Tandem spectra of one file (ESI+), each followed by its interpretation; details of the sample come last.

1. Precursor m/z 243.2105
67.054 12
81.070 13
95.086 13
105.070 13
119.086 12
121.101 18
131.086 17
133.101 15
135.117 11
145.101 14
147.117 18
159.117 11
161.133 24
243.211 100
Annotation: Ion formula C18H27+; adduct and structure open. (p = 1.00). Retention 6.3 min.
Assigned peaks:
- 243.211 C18H27+ (precursor)
- 161.133 C12H17+ (C6H10 lost)
- 159.117 C12H15+ (C6H12 lost)
- 147.117 C11H15+ (C7H12 lost)
- 145.101 C11H13+ (C7H14 lost)
- 135.117 C10H15+
- 133.101 C10H13+
- 131.086 C10H11+
- 121.101 C9H13+
- 119.086 C9H11+
- 105.070 C8H9+
- 95.086 C7H11+
- 81.070 C6H9+
- 67.054 C5H7+

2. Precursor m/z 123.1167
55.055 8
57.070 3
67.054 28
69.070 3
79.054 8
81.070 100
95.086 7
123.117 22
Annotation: Ion formula C9H15+; adduct and structure open. (p = 1.00). Retention 6.4 min.
Assigned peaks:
- 123.117 C9H15+ (precursor)
- 95.086 C7H11+ (C2H4 lost)
- 81.070 C6H9+ (C3H6 lost)
- 79.054 C6H7+ (C3H8 lost)
- 67.054 C5H7+ (C4H8 lost)
- 55.055 C4H7+ (C5H8 lost)

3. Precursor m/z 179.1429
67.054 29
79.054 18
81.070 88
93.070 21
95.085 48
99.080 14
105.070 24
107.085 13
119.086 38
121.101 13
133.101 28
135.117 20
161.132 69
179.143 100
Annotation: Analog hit: 12-Hydroxy lauric acid | O=C(O)CCCCCCCCCCCO | [M+H-2H2O]+ | delta -2.0157 | -H2. Ion formula C12H19O+. Treat the relationship as a lead only. Retention 6.4 min.
Assigned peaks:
- 179.143 C12H19O+ (precursor)
- 161.132 C12H17+ (H2O lost)
- 135.117 C10H15+ (C2H4O lost)
- 133.101 C10H13+ (C2H6O lost)
- 121.101 C9H13+ (C3H6O lost)
- 119.086 C9H11+ (C3H8O lost)
- 107.085 C8H11+ (C4H8O lost)
- 105.070 C8H9+ (C4H10O lost)
- 99.080 C6H11O+ (C6H8 lost)
- 95.085 C7H11+ (C5H8O lost)
- 93.070 C7H9+ (C5H10O lost)
- 81.070 C6H9+ (C6H10O lost)
- 79.054 C6H7+
- 67.054 C5H7+

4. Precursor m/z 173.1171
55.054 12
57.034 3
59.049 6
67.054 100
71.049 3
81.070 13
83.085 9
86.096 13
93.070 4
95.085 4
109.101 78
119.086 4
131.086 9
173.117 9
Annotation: Precursor ion composition C9H17O3+; no structure assigned. Retention 6.4 min.
Assigned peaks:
- 173.117 C9H17O3+ (precursor)
- 119.086 C9H11+ (3 H2O lost)
- 109.101 C8H13+ (CH2O2 + H2O lost)
- 95.085 C7H11+ (C2H6O3 lost)
- 93.070 C7H9+ (C2H8O3 lost)
- 83.085 C6H11+ (C3H6O3 lost)
- 81.070 C6H9+ (C3H8O3 lost)
- 67.054 C5H7+
- 59.049 C3H7O+
- 55.054 C4H7+

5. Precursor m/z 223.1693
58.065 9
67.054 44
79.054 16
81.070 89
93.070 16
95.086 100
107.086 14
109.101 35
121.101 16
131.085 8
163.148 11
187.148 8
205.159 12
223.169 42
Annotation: Ion formula C14H23O2+; adduct and structure open. (p = 1.00). Retention 6.4 min.
Assigned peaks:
- 223.169 C14H23O2+ (precursor)
- 205.159 C14H21O+ (H2O lost)
- 187.148 C14H19+ (2 H2O lost)
- 163.148 C12H19+ (C2H4O2 lost)
- 121.101 C9H13+
- 109.101 C8H13+
- 107.086 C8H11+
- 95.086 C7H11+
- 93.070 C7H9+
- 81.070 C6H9+
- 79.054 C6H7+
- 67.054 C5H7+

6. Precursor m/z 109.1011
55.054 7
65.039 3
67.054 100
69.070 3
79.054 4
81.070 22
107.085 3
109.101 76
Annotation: Ion formula C8H13+; adduct and structure open. (p = 1.00). Retention 6.4 min.
Assigned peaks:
- 109.101 C8H13+ (precursor)
- 81.070 C6H9+ (C2H4 lost)
- 79.054 C6H7+ (C2H6 lost)
- 67.054 C5H7+ (C3H6 lost)
- 55.054 C4H7+ (C4H6 lost)

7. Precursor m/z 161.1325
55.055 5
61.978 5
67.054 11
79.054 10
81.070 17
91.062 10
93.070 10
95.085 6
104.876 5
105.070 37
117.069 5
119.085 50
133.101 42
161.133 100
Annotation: Ion formula C12H17+; adduct and structure open. (p = 0.99). Retention 6.4 min.
Assigned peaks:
- 161.133 C12H17+ (precursor)
- 133.101 C10H13+ (C2H4 lost)
- 119.085 C9H11+ (C3H6 lost)
- 117.069 C9H9+ (C3H8 lost)
- 105.070 C8H9+ (C4H8 lost)
- 95.085 C7H11+ (C5H6 lost)
- 93.070 C7H9+ (C5H8 lost)
- 81.070 C6H9+ (C6H8 lost)
- 79.054 C6H7+ (C6H10 lost)
- 67.054 C5H7+ (C7H10 lost)
- 55.055 C4H7+

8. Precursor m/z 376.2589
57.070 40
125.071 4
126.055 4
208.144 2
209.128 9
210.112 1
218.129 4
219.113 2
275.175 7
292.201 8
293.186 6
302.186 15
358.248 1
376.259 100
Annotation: Ion formula C21H34N3O3+; adduct and structure open. (p = 0.97). Retention 6.4 min.
Assigned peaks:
- 376.259 C21H34N3O3+ (precursor)
- 302.186 C17H24N3O2+ (C4H10O lost)
- 293.186 C16H25N2O3+ (C5H9N lost)
- 292.201 C16H26N3O2+ (C5H8O lost)
- 275.175 C16H23N2O2+
- 219.113 C12H15N2O2+
- 218.129 C12H16N3O+
- 209.128 C11H17N2O2+
- 208.144 C11H18N3O+
- 126.055 C6H8NO2+
- 125.071 C6H9N2O+
- 57.070 C4H9+

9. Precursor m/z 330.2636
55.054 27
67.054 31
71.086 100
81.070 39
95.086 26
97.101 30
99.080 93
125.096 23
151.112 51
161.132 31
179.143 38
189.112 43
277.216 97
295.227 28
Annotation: Ion formula C18H36NO4+; adduct and structure open. (p = 0.99). Retention 6.4 min.
Assigned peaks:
- 295.227 C18H31O3+ (H2O + NH3 lost)
- 277.216 C18H29O2+ (2 H2O + NH3 lost)
- 189.112 C9H17O4+
- 179.143 C12H19O+
- 161.132 C12H17+
- 151.112 C10H15O+
- 125.096 C8H13O+
- 99.080 C6H11O+
- 97.101 C7H13+
- 95.086 C7H11+
- 81.070 C6H9+
- 71.086 C5H11+
- 67.054 C5H7+
- 55.054 C4H7+

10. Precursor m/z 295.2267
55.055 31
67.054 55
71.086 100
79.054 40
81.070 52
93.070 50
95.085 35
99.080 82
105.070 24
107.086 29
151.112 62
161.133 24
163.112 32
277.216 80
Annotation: Ion formula C18H31O3+; adduct and structure open. (p = 1.00). Retention 6.4 min.
Assigned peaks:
- 277.216 C18H29O2+ (H2O lost)
- 163.112 C11H15O+
- 161.133 C12H17+
- 151.112 C10H15O+
- 107.086 C8H11+
- 105.070 C8H9+
- 99.080 C6H11O+
- 95.085 C7H11+
- 93.070 C7H9+
- 81.070 C6H9+
- 79.054 C6H7+
- 71.086 C5H11+
- 67.054 C5H7+
- 55.055 C4H7+

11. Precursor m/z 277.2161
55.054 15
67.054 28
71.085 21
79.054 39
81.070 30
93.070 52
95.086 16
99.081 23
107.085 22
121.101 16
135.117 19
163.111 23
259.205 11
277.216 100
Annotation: Ion formula C18H29O2+; adduct and structure open. (p = 1.00). Retention 6.4 min.
Assigned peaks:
- 277.216 C18H29O2+ (precursor)
- 259.205 C18H27O+ (H2O lost)
- 163.111 C11H15O+
- 135.117 C10H15+
- 121.101 C9H13+
- 107.085 C8H11+
- 99.081 C6H11O+
- 95.086 C7H11+
- 93.070 C7H9+
- 81.070 C6H9+
- 79.054 C6H7+
- 71.085 C5H11+
- 67.054 C5H7+
- 55.054 C4H7+

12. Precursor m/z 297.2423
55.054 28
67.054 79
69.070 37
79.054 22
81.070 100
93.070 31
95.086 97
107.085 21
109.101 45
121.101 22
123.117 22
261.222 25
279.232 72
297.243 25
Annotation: Ion formula C18H33O3+; adduct and structure open. (p = 1.00). Retention 6.4 min.
Assigned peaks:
- 297.243 C18H33O3+ (precursor)
- 279.232 C18H31O2+ (H2O lost)
- 261.222 C18H29O+ (2 H2O lost)
- 123.117 C9H15+
- 121.101 C9H13+
- 109.101 C8H13+
- 107.085 C8H11+
- 95.086 C7H11+
- 93.070 C7H9+
- 81.070 C6H9+
- 79.054 C6H7+
- 69.070 C5H9+
- 67.054 C5H7+
- 55.054 C4H7+

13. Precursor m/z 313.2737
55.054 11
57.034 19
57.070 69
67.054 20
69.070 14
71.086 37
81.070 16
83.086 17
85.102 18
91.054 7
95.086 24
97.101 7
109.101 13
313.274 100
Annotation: Ion formula C19H37O3+; adduct and structure open. Likely class: Glycerolipids. (p = 1.00). Retention 6.4 min.
Assigned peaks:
- 313.274 C19H37O3+ (precursor)
- 109.101 C8H13+
- 97.101 C7H13+
- 95.086 C7H11+
- 91.054 C7H7+
- 85.102 C6H13+
- 83.086 C6H11+
- 81.070 C6H9+
- 71.086 C5H11+
- 69.070 C5H9+
- 67.054 C5H7+
- 57.070 C4H9+
- 57.034 C3H5O+
- 55.054 C4H7+

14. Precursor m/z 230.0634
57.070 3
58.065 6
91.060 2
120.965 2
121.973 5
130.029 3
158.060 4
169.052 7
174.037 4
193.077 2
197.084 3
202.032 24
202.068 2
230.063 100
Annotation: Ion formula probably C13H12NOS+. (p = 0.90). Retention 6.4 min.
Assigned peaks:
- 230.063 C13H12NOS+ (precursor)
- 202.068 C12H12NS+ (CO lost)
- 202.032 C11H8NOS+ (C2H4 lost)
- 197.084 C13H11NO+•
- 174.037 C10H8NS+ (C3H4O lost)
- 169.052 C11H7NO+•
- 158.060 C10H8NO+ (C3H4S lost)

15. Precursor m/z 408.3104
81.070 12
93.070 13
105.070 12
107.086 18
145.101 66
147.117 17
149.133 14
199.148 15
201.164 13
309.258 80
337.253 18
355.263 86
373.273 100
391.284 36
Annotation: [M+NH4]+, C24H38O4, C1CC2C(CC(=O)C3(C)C(C(C)CCC(=O)O)CCC23)C2(C)CCC(O)CC12, 12-Ketolithocholic acid [level 2]. Retention 6.5 min.
Assigned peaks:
- 391.284 C24H39O4+ (NH3 lost)
- 373.273 C24H37O3+ (H2O + NH3 lost)
- 355.263 C24H35O2+ (2 H2O + NH3 lost)
- 337.253 C24H33O+ (H9NO3 lost)
- 309.258 C23H33+ (CH9NO4 lost)
- 201.164 C15H21+
- 199.148 C15H19+
- 149.133 C11H17+
- 147.117 C11H15+
- 145.101 C11H13+
- 107.086 C8H11+
- 105.070 C8H9+
- 93.070 C7H9+
- 81.070 C6H9+

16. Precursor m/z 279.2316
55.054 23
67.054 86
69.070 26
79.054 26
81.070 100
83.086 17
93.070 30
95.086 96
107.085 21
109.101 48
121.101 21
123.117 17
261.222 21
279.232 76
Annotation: Ion formula C18H31O2+; adduct and structure open. Likely class: Fatty Acyls. (p = 1.00). Retention 6.5 min.
Assigned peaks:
- 279.232 C18H31O2+ (precursor)
- 261.222 C18H29O+ (H2O lost)
- 123.117 C9H15+
- 121.101 C9H13+
- 109.101 C8H13+
- 107.085 C8H11+
- 95.086 C7H11+
- 93.070 C7H9+
- 83.086 C6H11+
- 81.070 C6H9+
- 79.054 C6H7+
- 69.070 C5H9+
- 67.054 C5H7+
- 55.054 C4H7+

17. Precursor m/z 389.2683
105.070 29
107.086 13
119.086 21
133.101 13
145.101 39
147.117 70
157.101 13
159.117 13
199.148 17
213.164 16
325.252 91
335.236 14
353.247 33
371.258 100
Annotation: Ion formula C24H37O4+; adduct and structure open. (p = 1.00). Retention 6.5 min.
Assigned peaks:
- 371.258 C24H35O3+ (H2O lost)
- 353.247 C24H33O2+ (2 H2O lost)
- 335.236 C24H31O+ (3 H2O lost)
- 325.252 C23H33O+ (CH2O2 + H2O lost)
- 213.164 C16H21+
- 199.148 C15H19+
- 159.117 C12H15+
- 157.101 C12H13+
- 147.117 C11H15+
- 145.101 C11H13+
- 133.101 C10H13+
- 119.086 C9H11+
- 107.086 C8H11+
- 105.070 C8H9+

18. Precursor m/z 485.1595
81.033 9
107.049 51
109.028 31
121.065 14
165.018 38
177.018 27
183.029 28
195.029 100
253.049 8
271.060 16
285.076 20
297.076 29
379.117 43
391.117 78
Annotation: Ion C29H25O7+, likely [M+H]+ of C29H24O7; structure open. (p = 0.98). Retention 6.6 min.
Assigned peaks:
- 391.117 C23H19O6+ (C6H6O lost)
- 379.117 C22H19O6+
- 297.076 C17H13O5+
- 285.076 C16H13O5+
- 271.060 C15H11O5+
- 253.049 C15H9O4+
- 195.029 C9H7O5+
- 183.029 C8H7O5+
- 177.018 C9H5O4+
- 165.018 C8H5O4+
- 121.065 C8H9O+
- 109.028 C6H5O2+
- 107.049 C7H7O+
- 81.033 C5H5O+

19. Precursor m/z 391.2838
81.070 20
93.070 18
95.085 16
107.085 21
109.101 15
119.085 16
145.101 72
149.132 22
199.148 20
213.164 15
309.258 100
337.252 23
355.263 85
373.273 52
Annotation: C24H38O4, seen as [M+H]+. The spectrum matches 12-Ketolithocholic acid, CC(CCC(=O)O)C1CCC2C3CCC4CC(O)CCC4(C)C3CC(=O)C12C (MSI level 2). Retention 6.6 min.
Assigned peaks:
- 373.273 C24H37O3+ (H2O lost)
- 355.263 C24H35O2+ (2 H2O lost)
- 337.252 C24H33O+ (3 H2O lost)
- 309.258 C23H33+ (CH6O4 lost)
- 213.164 C16H21+
- 199.148 C15H19+
- 149.132 C11H17+
- 145.101 C11H13+
- 119.085 C9H11+
- 109.101 C8H13+
- 107.085 C8H11+
- 95.085 C7H11+
- 93.070 C7H9+
- 81.070 C6H9+

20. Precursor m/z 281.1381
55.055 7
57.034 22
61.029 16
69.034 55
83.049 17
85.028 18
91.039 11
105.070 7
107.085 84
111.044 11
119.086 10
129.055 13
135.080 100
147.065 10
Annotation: Ion formula C15H21O5+; adduct and structure open. (p = 1.00). Retention 6.6 min.
Assigned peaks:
- 147.065 C6H11O4+
- 135.080 C9H11O+
- 129.055 C6H9O3+
- 119.086 C9H11+
- 111.044 C6H7O2+
- 107.085 C8H11+
- 105.070 C8H9+
- 91.039 C3H7O3+
- 85.028 C4H5O2+
- 83.049 C5H7O+
- 69.034 C4H5O+
- 61.029 C2H5O2+
- 57.034 C3H5O+
- 55.055 C4H7+
Candidates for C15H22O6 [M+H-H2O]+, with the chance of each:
- Cc1ccc(C2OC(CO)C(O)C(C(O)CO)O2)cc1C (0.27)
- Cc1ccc(C2OCC(O)C(C(O)C(O)CO)O2)cc1C (0.09)
- Cc1ccc(C2OCC(O)C(C(O)C(O)CO)O2)c(C)c1 (0.07)
- not listed (0.57)

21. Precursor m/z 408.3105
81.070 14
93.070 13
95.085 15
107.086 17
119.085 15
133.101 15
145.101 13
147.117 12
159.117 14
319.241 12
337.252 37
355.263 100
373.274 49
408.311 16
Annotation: Ion formula C24H42NO4+; adduct and structure open. (p = 1.00). Retention 6.8 min.
Assigned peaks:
- 408.311 C24H42NO4+ (precursor)
- 373.274 C24H37O3+ (H2O + NH3 lost)
- 355.263 C24H35O2+ (2 H2O + NH3 lost)
- 337.252 C24H33O+ (H9NO3 lost)
- 319.241 C24H31+ (H11NO4 lost)
- 159.117 C12H15+
- 147.117 C11H15+
- 145.101 C11H13+
- 133.101 C10H13+
- 119.085 C9H11+
- 107.086 C8H11+
- 95.085 C7H11+
- 93.070 C7H9+
- 81.070 C6H9+
Candidates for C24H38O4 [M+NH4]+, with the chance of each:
- Apocholic acid, CC(CCC(=O)O)C1CCC2=C3CCC4CC(O)CCC4(C)C3CC(O)C21C (0.37)
- 7alpha-hydroxy-3-oxo-5beta-cholan-24-oate, CC(CCC(=O)O)C1CCC2C3C(O)CC4CC(=O)CCC4(C)C3CCC12C (0.07)
- not listed (0.56)

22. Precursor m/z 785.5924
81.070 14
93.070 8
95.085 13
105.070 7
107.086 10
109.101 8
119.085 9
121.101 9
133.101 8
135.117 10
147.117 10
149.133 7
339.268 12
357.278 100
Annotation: Ion formula C48H81O8+; adduct and structure open. Likely class: Steroids and steroid derivatives. (p = 1.00). Retention 6.9 min.
Assigned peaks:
- 357.278 C24H37O2+
- 339.268 C24H35O+
- 149.133 C11H17+
- 147.117 C11H15+
- 135.117 C10H15+
- 133.101 C10H13+
- 121.101 C9H13+
- 119.085 C9H11+
- 109.101 C8H13+
- 107.086 C8H11+
- 105.070 C8H9+
- 95.085 C7H11+
- 93.070 C7H9+
- 81.070 C6H9+
Candidates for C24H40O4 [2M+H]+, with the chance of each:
- Deoxycholic acid, CC(CCC(=O)O)C1CCC2C3CCC4CC(O)CCC4(C)C3CC(O)C12C (0.30)
- ChenoDeoxyCholic acid, CC(CCC(=O)O)C1CCC2C3C(O)CC4CC(O)CCC4(C)C3CCC12C (0.04)
- not listed (0.66)

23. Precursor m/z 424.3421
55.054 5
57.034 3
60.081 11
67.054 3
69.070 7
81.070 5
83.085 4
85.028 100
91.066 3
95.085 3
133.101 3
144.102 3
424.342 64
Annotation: Ion formula C25H46NO4+; adduct and structure open. Likely class: Fatty Acyls. (p = 1.00). Retention 6.9 min.
Assigned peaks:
- 424.342 C25H46NO4+ (precursor)
- 85.028 C4H5O2+
- 83.085 C6H11+
- 81.070 C6H9+
- 69.070 C5H9+
- 60.081 C3H10N+
- 55.054 C4H7+

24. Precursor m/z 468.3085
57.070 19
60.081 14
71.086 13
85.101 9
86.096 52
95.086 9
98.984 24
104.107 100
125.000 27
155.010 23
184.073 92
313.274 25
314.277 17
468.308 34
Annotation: lysophosphatidylcholine; LPC 14:0; C22H46NO7P; [M+H]+. Retention 6.9 min.
Assigned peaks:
- 468.308 C22H47NO7P+ (precursor)
- 313.274 C19H37O3+
- 184.073 C5H15NO4P+
- 155.010 C3H8O5P+
- 125.000 C2H6O4P+
- 104.107 C5H14NO+
- 98.984 H4O4P+
- 95.086 C7H11+
- 86.096 C5H12N+
- 85.101 C6H13+
- 71.086 C5H11+
- 60.081 C3H10N+
- 57.070 C4H9+

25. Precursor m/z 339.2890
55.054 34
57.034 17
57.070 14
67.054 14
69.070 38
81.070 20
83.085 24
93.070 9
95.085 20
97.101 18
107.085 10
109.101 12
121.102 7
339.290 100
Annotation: Ion C21H39O3+, likely [M+H-H2O]+ of C21H40O4; structure open. (p = 0.96). Retention 7.0 min.
Assigned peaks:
- 339.290 C21H39O3+ (precursor)
- 121.102 C9H13+
- 109.101 C8H13+
- 107.085 C8H11+
- 97.101 C7H13+
- 95.085 C7H11+
- 93.070 C7H9+
- 83.085 C6H11+
- 81.070 C6H9+
- 69.070 C5H9+
- 67.054 C5H7+
- 57.070 C4H9+
- 57.034 C3H5O+
- 55.054 C4H7+

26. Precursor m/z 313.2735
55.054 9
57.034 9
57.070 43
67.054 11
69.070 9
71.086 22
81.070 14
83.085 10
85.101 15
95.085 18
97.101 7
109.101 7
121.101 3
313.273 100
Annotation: Ion formula C19H37O3+; adduct and structure open. (p = 1.00). Retention 7.0 min.
Assigned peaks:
- 313.273 C19H37O3+ (precursor)
- 121.101 C9H13+
- 109.101 C8H13+
- 97.101 C7H13+
- 95.085 C7H11+
- 85.101 C6H13+
- 83.085 C6H11+
- 81.070 C6H9+
- 71.086 C5H11+
- 69.070 C5H9+
- 67.054 C5H7+
- 57.070 C4H9+
- 57.034 C3H5O+
- 55.054 C4H7+

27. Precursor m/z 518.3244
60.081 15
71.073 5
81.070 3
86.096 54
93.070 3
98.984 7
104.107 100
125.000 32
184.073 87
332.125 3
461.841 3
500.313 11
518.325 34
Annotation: Fragments are those of a lysophosphatidylcholine. Mass fits LPC 18:3, C26H48NO7P, as [M+H]+. The chain is known only by its carbons and double bonds. Retention 7.0 min.
Assigned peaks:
- 518.325 C26H49NO7P+ (precursor)
- 500.313 C26H47NO6P+ (H2O lost)
- 184.073 C5H15NO4P+
- 125.000 C2H6O4P+
- 104.107 C5H14NO+
- 98.984 H4O4P+
- 86.096 C5H12N+
- 60.081 C3H10N+

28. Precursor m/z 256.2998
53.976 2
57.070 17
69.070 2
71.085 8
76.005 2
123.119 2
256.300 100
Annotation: Ion formula C17H38N+; adduct and structure open. (p = 1.00). Retention 7.0 min.
Assigned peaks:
- 256.300 C17H38N+ (precursor)
- 71.085 C5H11+
- 69.070 C5H9+
- 57.070 C4H9+

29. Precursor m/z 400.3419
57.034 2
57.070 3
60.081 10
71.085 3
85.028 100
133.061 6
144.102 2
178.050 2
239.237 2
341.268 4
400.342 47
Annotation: Ion formula C23H46NO4+; adduct and structure open. (p = 1.00). Retention 7.0 min.
Assigned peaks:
- 400.342 C23H46NO4+ (precursor)
- 85.028 C4H5O2+
- 60.081 C3H10N+

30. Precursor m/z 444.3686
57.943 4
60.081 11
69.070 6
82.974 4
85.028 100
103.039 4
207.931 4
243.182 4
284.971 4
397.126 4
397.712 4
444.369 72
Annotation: Fragments are those of a acylcarnitine. Mass fits CAR 18:0;O, C25H49NO5, as [M+H]+. Retention 7.1 min.
Assigned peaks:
- 444.369 C25H50NO5+ (precursor)
- 85.028 C4H5O2+
- 69.070 C5H9+
- 60.081 C3H10N+

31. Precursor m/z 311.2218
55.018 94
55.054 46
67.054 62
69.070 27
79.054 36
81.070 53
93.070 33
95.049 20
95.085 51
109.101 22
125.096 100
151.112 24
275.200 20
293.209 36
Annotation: Ion formula C18H31O4+; adduct and structure open. (p = 1.00). Retention 7.1 min.
Assigned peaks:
- 275.200 C18H27O2+ (2 H2O lost)
- 151.112 C10H15O+
- 125.096 C8H13O+
- 109.101 C8H13+
- 95.085 C7H11+
- 95.049 C6H7O+
- 93.070 C7H9+
- 81.070 C6H9+
- 79.054 C6H7+
- 69.070 C5H9+
- 67.054 C5H7+
- 55.054 C4H7+
- 55.018 C3H3O+

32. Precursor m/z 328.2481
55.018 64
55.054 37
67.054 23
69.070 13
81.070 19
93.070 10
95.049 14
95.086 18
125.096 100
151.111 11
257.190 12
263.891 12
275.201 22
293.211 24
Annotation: Ion formula C18H34NO4+; adduct and structure open. (p = 1.00). Retention 7.1 min.
Assigned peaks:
- 293.211 C18H29O3+ (H2O + NH3 lost)
- 275.201 C18H27O2+ (2 H2O + NH3 lost)
- 257.190 C18H25O+ (H9NO3 lost)
- 151.111 C10H15O+
- 125.096 C8H13O+
- 95.086 C7H11+
- 95.049 C6H7O+
- 93.070 C7H9+
- 81.070 C6H9+
- 69.070 C5H9+
- 67.054 C5H7+
- 55.054 C4H7+
- 55.018 C3H3O+

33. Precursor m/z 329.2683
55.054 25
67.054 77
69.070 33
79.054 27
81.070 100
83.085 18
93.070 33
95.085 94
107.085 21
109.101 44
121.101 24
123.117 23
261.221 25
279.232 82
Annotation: Ion C19H37O4+, likely [M+H]+ of C19H36O4; structure open. (p = 0.87). Retention 7.1 min.
Assigned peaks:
- 279.232 C18H31O2+ (CH6O2 lost)
- 261.221 C18H29O+ (CH8O3 lost)
- 123.117 C9H15+
- 121.101 C9H13+
- 109.101 C8H13+
- 107.085 C8H11+
- 95.085 C7H11+
- 93.070 C7H9+
- 83.085 C6H11+
- 81.070 C6H9+
- 79.054 C6H7+
- 69.070 C5H9+
- 67.054 C5H7+
- 55.054 C4H7+

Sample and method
Sample origin: Mus musculus
Mass spectrometer: Q Exactive
Preparation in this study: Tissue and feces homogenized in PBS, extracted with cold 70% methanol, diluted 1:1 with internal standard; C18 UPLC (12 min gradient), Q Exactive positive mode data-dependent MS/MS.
Sample: material: feces; genotype: heterozygous Baat knockout; extract: 70% methanol
Data set: BAAT knockout mouse metabolome
Repository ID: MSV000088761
